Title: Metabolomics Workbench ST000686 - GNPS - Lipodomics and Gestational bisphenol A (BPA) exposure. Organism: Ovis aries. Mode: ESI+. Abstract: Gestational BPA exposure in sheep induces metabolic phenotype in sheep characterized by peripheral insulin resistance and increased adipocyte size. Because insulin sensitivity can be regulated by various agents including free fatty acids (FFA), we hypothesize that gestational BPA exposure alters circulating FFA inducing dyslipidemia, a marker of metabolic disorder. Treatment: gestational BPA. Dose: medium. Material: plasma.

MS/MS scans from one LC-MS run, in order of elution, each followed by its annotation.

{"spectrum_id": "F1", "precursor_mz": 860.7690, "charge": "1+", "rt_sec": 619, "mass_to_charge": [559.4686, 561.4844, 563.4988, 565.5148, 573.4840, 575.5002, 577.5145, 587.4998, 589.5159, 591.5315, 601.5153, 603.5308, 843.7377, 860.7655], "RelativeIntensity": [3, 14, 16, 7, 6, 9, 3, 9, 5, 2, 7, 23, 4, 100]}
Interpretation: triacylglycerol; TG 51:3; C54H98O6; [M+NH4]+.
Assigned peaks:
- 860.7655 C54H102NO6+ precursor
- 843.7377 C54H99O6+ (NH3 lost)
- 603.5308 C39H71O4+
- 601.5153 C39H69O4+
- 591.5315 C38H71O4+
- 589.5159 C38H69O4+
- 587.4998 C38H67O4+
- 577.5145 C37H69O4+
- 575.5002 C37H67O4+
- 573.4840 C37H65O4+
- 565.5148 C36H69O4+
- 563.4988 C36H67O4+
- 561.4844 C36H65O4+
- 559.4686 C36H63O4+

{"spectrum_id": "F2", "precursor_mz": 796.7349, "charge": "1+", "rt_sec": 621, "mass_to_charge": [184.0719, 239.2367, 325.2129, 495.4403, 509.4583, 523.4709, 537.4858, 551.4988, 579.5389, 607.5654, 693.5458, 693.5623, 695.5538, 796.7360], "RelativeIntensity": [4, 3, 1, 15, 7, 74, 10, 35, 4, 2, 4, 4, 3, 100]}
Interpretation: Level 3: TG 46:0 | C49H94O6 | [M+NH4]+.
Assigned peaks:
- 796.7360 C49H98NO6+ precursor
- 551.4988 C35H67O4+
- 537.4858 C34H65O4+
- 523.4709 C33H63O4+
- 495.4403 C31H59O4+

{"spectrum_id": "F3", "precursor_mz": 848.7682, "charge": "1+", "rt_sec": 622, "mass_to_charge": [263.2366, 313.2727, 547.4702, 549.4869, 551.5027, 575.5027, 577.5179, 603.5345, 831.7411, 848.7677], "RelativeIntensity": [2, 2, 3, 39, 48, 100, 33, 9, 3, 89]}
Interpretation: triacylglycerol; TG 50:2; C53H98O6; [M+NH4]+.
Assigned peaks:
- 848.7677 C53H102NO6+ precursor
- 603.5345 C39H71O4+
- 577.5179 C37H69O4+
- 575.5027 C37H67O4+
- 551.5027 C35H67O4+
- 549.4869 C35H65O4+

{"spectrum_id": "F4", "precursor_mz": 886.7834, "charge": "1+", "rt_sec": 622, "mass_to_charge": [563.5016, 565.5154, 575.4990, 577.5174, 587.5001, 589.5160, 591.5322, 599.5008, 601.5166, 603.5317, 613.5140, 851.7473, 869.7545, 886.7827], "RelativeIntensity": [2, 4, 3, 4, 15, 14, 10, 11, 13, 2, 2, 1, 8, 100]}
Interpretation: Lipid: TG 53:4 (C56H100O6, [M+NH4]+). Sum composition; the individual chains are not resolved.
Assigned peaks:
- 886.7827 C56H104NO6+ precursor
- 869.7545 C56H101O6+ (NH3 lost)
- 851.7473 C56H99O5+ (H2O + NH3 lost)
- 613.5140 C40H69O4+
- 603.5317 C39H71O4+
- 601.5166 C39H69O4+
- 599.5008 C39H67O4+
- 591.5322 C38H71O4+
- 589.5160 C38H69O4+
- 587.5001 C38H67O4+
- 577.5174 C37H69O4+
- 575.4990 C37H67O4+
- 565.5154 C36H69O4+
- 563.5016 C36H67O4+

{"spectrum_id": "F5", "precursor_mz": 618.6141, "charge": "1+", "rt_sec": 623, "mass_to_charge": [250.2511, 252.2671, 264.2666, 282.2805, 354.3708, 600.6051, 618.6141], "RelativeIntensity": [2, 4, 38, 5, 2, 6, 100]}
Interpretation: [M+H-H2O]+ of Cer 18:1;O2/23:0, C41H81NO3 (rule-based lipid annotation).
Assigned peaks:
- 618.6141 C41H80NO2+ precursor
- 600.6051 C41H78NO+ (H2O lost)
- 354.3708 C23H48NO+
- 264.2666 C18H34N+
- 252.2671 C17H34N+
- 250.2511 C17H32N+

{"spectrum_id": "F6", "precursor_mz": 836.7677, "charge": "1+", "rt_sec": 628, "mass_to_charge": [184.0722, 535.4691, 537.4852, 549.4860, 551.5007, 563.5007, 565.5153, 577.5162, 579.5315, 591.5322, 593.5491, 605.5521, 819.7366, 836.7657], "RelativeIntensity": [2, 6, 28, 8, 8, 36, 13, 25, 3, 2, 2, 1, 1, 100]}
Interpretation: Level 3: TG 49:1 | C52H98O6 | [M+NH4]+.
Assigned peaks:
- 836.7657 C52H102NO6+ precursor
- 593.5491 C38H73O4+
- 591.5322 C38H71O4+
- 579.5315 C37H71O4+
- 577.5162 C37H69O4+
- 565.5153 C36H69O4+
- 563.5007 C36H67O4+
- 551.5007 C35H67O4+
- 549.4860 C35H65O4+
- 537.4852 C34H65O4+
- 535.4691 C34H63O4+

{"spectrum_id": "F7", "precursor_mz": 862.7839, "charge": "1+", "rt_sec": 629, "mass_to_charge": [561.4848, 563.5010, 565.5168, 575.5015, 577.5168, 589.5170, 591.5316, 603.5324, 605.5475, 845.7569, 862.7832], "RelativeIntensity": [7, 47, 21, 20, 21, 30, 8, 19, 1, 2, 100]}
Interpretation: triacylglycerol; TG 51:2; C54H100O6; [M+NH4]+.
Assigned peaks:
- 862.7832 C54H104NO6+ precursor
- 845.7569 C54H101O6+ (NH3 lost)
- 603.5324 C39H71O4+
- 591.5316 C38H71O4+
- 589.5170 C38H69O4+
- 577.5168 C37H69O4+
- 575.5015 C37H67O4+
- 565.5168 C36H69O4+
- 563.5010 C36H67O4+
- 561.4848 C36H65O4+

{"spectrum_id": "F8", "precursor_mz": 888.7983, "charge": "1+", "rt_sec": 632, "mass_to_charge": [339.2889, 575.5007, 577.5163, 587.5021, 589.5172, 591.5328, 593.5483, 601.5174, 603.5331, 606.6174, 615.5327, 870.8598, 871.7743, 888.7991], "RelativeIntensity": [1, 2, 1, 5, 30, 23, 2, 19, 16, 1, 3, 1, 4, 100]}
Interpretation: Lipid: TG 53:3 (C56H102O6, [M+NH4]+).
Assigned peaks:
- 888.7991 C56H106NO6+ precursor
- 871.7743 C56H103O6+ (NH3 lost)
- 615.5327 C40H71O4+
- 603.5331 C39H71O4+
- 601.5174 C39H69O4+
- 593.5483 C38H73O4+
- 591.5328 C38H71O4+
- 589.5172 C38H69O4+
- 587.5021 C38H67O4+
- 577.5163 C37H69O4+
- 575.5007 C37H67O4+

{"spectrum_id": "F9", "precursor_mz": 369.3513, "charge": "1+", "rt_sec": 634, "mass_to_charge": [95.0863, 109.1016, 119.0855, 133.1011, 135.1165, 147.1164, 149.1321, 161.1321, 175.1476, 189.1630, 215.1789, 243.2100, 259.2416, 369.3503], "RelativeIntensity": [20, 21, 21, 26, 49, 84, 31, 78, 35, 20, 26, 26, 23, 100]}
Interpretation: Composition C27H45+; not identified further. Likely class: Steroids and steroid derivatives. Confidence 1.00.
Assigned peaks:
- 369.3503 C27H45+ precursor
- 259.2416 C19H31+
- 243.2100 C18H27+
- 215.1789 C16H23+
- 189.1630 C14H21+
- 175.1476 C13H19+
- 161.1321 C12H17+
- 149.1321 C11H17+
- 147.1164 C11H15+
- 135.1165 C10H15+
- 133.1011 C10H13+
- 119.0855 C9H11+
- 109.1016 C8H13+

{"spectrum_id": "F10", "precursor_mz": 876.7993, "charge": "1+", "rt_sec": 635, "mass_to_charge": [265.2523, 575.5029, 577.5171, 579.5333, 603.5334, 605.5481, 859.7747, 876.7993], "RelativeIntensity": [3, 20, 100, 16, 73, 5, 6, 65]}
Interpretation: Lipid: TG 52:2 (C55H102O6, [M+NH4]+). Only the total of carbons and double bonds is known.
Assigned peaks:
- 876.7993 C55H106NO6+ precursor
- 859.7747 C55H103O6+ (NH3 lost)
- 605.5481 C39H73O4+
- 603.5334 C39H71O4+
- 579.5333 C37H71O4+
- 577.5171 C37H69O4+
- 575.5029 C37H67O4+

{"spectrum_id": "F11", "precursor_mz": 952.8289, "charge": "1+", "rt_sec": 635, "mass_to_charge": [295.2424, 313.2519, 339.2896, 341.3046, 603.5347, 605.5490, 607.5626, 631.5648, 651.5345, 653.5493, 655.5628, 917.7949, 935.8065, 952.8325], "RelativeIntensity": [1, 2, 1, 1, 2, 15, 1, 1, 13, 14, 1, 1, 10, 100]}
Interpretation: [M+NH4]+ of TG 58:6, C61H106O6 (rule-based lipid annotation).
Assigned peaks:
- 952.8325 C61H110NO6+ precursor
- 935.8065 C61H107O6+ (NH3 lost)
- 917.7949 C61H105O5+ (H2O + NH3 lost)
- 655.5628 C43H75O4+
- 653.5493 C43H73O4+
- 651.5345 C43H71O4+
- 631.5648 C41H75O4+
- 607.5626 C39H75O4+
- 605.5490 C39H73O4+
- 603.5347 C39H71O4+
- 341.3046 C21H41O3+
- 339.2896 C21H39O3+
- 313.2519 C22H33O+
- 295.2424 C22H31+

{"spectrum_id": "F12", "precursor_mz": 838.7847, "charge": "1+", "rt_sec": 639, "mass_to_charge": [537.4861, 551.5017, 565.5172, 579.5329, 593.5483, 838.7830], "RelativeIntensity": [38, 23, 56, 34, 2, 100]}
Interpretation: Level 3: TG 49:0 | C52H100O6 | [M+NH4]+.
Assigned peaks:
- 838.7830 C52H104NO6+ precursor
- 579.5329 C37H71O4+
- 565.5172 C36H69O4+
- 551.5017 C35H67O4+
- 537.4861 C34H65O4+

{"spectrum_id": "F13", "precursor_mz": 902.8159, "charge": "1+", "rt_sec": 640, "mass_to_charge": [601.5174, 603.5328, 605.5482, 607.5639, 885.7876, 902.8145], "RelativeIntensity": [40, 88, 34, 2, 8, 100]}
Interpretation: Level 3: TG 54:3 | C57H104O6 | [M+NH4]+.
Assigned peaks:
- 902.8145 C57H108NO6+ precursor
- 885.7876 C57H105O6+ (NH3 lost)
- 605.5482 C39H73O4+
- 603.5328 C39H71O4+
- 601.5174 C39H69O4+

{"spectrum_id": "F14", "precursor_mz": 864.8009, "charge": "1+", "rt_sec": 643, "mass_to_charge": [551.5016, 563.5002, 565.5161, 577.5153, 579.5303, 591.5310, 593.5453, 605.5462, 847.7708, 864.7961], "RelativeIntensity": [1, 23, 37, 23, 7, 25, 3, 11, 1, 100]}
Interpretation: Level 3: TG 51:1 | C54H102O6 | [M+NH4]+.
Assigned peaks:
- 864.7961 C54H106NO6+ precursor
- 605.5462 C39H73O4+
- 593.5453 C38H73O4+
- 591.5310 C38H71O4+
- 579.5303 C37H71O4+
- 577.5153 C37H69O4+
- 565.5161 C36H69O4+
- 563.5002 C36H67O4+

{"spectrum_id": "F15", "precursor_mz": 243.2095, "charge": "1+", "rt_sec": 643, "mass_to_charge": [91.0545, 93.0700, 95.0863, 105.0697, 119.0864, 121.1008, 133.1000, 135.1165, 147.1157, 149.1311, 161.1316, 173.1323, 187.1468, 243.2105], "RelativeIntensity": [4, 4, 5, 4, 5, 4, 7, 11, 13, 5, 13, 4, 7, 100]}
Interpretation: Composition C18H27+; not identified further. Confidence 1.00.
Assigned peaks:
- 243.2105 C18H27+ precursor
- 187.1468 C14H19+ (C4H8 lost)
- 173.1323 C13H17+ (C5H10 lost)
- 161.1316 C12H17+ (C6H10 lost)
- 149.1311 C11H17+ (C7H10 lost)
- 147.1157 C11H15+ (C7H12 lost)
- 135.1165 C10H15+
- 133.1000 C10H13+
- 121.1008 C9H13+
- 105.0697 C8H9+
- 93.0700 C7H9+
- 91.0545 C7H7+

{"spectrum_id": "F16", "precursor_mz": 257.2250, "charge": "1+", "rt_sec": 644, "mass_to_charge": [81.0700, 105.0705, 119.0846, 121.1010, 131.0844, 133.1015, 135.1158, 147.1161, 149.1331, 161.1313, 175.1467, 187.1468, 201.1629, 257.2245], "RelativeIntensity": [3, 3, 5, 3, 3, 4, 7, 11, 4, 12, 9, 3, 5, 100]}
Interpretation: Composition C19H29+; not identified further. Confidence 1.00.
Assigned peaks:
- 257.2245 C19H29+ precursor
- 201.1629 C15H21+ (C4H8 lost)
- 187.1468 C14H19+ (C5H10 lost)
- 175.1467 C13H19+ (C6H10 lost)
- 161.1313 C12H17+ (C7H12 lost)
- 147.1161 C11H15+
- 135.1158 C10H15+
- 133.1015 C10H13+
- 131.0844 C10H11+
- 121.1010 C9H13+
- 119.0846 C9H11+
- 81.0700 C6H9+
Ranked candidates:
- Androstane-3,17-diol, CC12CCC3C(CCC4CC(O)CCC43C)C1CCC2O as [M+H-2H2O]+ (17%)
- CC12CCCC1C1CC=C3CC(O)CCC3(C)C1CC2 as [M+H-H2O]+ (9%)
- CC12CCCC=C1CCC1C2CCC2(C)C(O)CCC12 as [M+H-H2O]+ (9%)
- something else (65%)

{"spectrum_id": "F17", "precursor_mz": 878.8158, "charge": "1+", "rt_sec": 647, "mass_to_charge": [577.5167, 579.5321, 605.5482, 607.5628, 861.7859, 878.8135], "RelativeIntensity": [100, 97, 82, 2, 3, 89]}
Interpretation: Lipid: TG 52:1 (C55H104O6, [M+NH4]+). Only the total of carbons and double bonds is known.
Assigned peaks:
- 878.8135 C55H108NO6+ precursor
- 605.5482 C39H73O4+
- 579.5321 C37H71O4+
- 577.5167 C37H69O4+

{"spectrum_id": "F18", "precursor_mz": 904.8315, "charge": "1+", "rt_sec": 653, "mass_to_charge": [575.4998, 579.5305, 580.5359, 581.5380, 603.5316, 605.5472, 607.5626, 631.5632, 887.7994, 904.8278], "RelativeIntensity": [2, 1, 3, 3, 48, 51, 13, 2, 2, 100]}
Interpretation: [M+NH4]+ of TG 54:2, C57H106O6 (rule-based lipid annotation).
Assigned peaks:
- 904.8278 C57H110NO6+ precursor
- 631.5632 C41H75O4+
- 607.5626 C39H75O4+
- 605.5472 C39H73O4+
- 603.5316 C39H71O4+
- 575.4998 C37H67O4+

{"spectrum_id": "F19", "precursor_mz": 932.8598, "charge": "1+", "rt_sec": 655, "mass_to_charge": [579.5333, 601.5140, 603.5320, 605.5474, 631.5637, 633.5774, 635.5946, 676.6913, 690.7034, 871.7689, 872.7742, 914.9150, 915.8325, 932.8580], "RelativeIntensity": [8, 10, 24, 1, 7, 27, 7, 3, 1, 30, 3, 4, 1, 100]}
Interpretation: triacylglycerol; TG 56:2; C59H110O6; [M+NH4]+.
Assigned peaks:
- 932.8580 C59H114NO6+ precursor
- 915.8325 C59H111O6+ (NH3 lost)
- 676.6913 C45H90NO2+
- 635.5946 C41H79O4+
- 633.5774 C41H77O4+
- 631.5637 C41H75O4+
- 605.5474 C39H73O4+
- 603.5320 C39H71O4+
- 579.5333 C37H71O4+

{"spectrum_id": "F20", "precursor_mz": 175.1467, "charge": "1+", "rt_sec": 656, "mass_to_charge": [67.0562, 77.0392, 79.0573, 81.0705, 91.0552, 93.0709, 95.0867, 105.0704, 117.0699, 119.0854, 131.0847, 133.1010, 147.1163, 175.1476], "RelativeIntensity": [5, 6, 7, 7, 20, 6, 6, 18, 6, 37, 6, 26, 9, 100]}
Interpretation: Composition C13H19+; not identified further. Confidence 1.00.
Assigned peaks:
- 175.1476 C13H19+ precursor
- 147.1163 C11H15+ (C2H4 lost)
- 133.1010 C10H13+ (C3H6 lost)
- 131.0847 C10H11+ (C3H8 lost)
- 119.0854 C9H11+ (C4H8 lost)
- 117.0699 C9H9+ (C4H10 lost)
- 105.0704 C8H9+ (C5H10 lost)
- 81.0705 C6H9+ (C7H10 lost)
- 77.0392 C6H5+ (C7H14 lost)
